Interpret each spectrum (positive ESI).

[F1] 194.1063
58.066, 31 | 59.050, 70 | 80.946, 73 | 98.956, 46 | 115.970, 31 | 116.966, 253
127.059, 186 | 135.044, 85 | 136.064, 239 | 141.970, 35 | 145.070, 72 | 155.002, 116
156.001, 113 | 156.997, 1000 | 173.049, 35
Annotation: Not annotated. Elutes at 0.8 min.

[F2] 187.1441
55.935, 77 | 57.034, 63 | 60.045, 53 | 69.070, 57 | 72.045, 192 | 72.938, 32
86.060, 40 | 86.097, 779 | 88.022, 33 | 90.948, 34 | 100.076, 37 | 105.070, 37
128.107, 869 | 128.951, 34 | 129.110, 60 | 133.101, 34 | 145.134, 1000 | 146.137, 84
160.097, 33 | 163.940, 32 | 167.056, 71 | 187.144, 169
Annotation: N-(5-acetamidopentyl)acetamide, C9H18N2O2, [M+H]+, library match (level 2). SMILES CC(=O)NCCCCCNC(C)=O. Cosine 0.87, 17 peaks. Elutes at 0.8 min.
Fragment ions: 60.045 C2H6NO+; 69.070 C5H9+; 72.045 C3H6NO+; 86.097 C5H12N+; 128.107 C7H14NO+ (piece *CCCCCNC(C)=O); 145.134 C7H17N2O+; 187.144 precursor

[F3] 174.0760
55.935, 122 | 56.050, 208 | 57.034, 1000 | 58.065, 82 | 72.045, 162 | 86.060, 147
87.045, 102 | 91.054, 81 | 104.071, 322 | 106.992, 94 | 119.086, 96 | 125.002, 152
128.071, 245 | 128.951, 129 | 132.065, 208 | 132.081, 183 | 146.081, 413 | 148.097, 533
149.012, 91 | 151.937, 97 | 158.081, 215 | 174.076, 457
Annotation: Ion formula C7H12NO4+; adduct and structure open. Elutes at 0.8 min.
Fragment ions: 56.050 C3H6N+; 57.034 C3H5O+; 58.065 C3H8N+; 72.045 C3H6NO+; 86.060 C4H8NO+; 87.045 C4H7O2+; 104.071 C4H10NO2+; 128.071 C6H10NO2+; 132.065 C5H10NO3+; 146.081 C6H12NO3+; 174.076 precursor

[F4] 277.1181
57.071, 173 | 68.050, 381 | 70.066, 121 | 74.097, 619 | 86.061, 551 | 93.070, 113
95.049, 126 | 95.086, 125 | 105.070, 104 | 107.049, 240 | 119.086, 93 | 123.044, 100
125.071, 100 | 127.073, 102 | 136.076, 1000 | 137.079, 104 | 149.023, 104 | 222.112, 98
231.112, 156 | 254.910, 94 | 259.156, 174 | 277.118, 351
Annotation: Likely formula C14H16N2O4 ([M+H]+, ion C14H17N2O4+). Likely class: Carboxylic acids and derivatives. Elutes at 0.9 min.
Ranked candidates for C14H16N2O4 [M+H]+: cyclo(3-Hydroxy-Pro-Tyr), O=C1NC(Cc2ccc(O)cc2)C(=O)N2CC(O)CC12 (0.15); O=C1NC(Cc2ccc(O)cc2)C(=O)N2C(O)CCC12 (in silico) (0.08); O=C1NC(Cc2ccc(O)cc2)C(=O)N2CCC(O)C12 (in silico) (0.04); something else (0.73)
Fragment ions: 57.071 C4H9+; 68.050 C4H6N+; 70.066 C4H8N+; 74.097 C4H12N+; 86.061 C4H8NO+; 93.070 C7H9+; 95.049 C6H7O+; 95.086 C7H11+; 105.070 C8H9+; 107.049 C7H7O+; 119.086 C9H11+; 123.044 C7H7O2+; 125.071 C6H9N2O+; 136.076 C8H10NO+; 149.023 C8H5O3+; 222.112 C12H16NO3+; 277.118 precursor

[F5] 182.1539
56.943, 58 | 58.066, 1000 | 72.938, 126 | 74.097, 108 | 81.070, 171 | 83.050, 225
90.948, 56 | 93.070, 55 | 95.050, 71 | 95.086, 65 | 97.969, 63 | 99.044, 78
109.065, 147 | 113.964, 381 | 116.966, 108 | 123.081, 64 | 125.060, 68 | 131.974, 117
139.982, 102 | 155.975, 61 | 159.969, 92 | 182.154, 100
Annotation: Ion formula C11H20NO+; adduct and structure open. Elutes at 0.9 min.
Fragment ions: 58.066 C3H8N+; 74.097 C4H12N+; 81.070 C6H9+; 83.050 C5H7O+; 93.070 C7H9+; 95.050 C6H7O+; 95.086 C7H11+; 109.065 C7H9O+; 123.081 C8H11O+; 182.154 precursor

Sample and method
Source given for the study: environmental samples
Acquired on: Q Exactive HF
Preparation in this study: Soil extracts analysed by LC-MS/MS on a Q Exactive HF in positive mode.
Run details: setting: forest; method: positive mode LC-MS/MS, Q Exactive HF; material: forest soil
Study: Tuebingen Forest Soil Meta-Metabolome
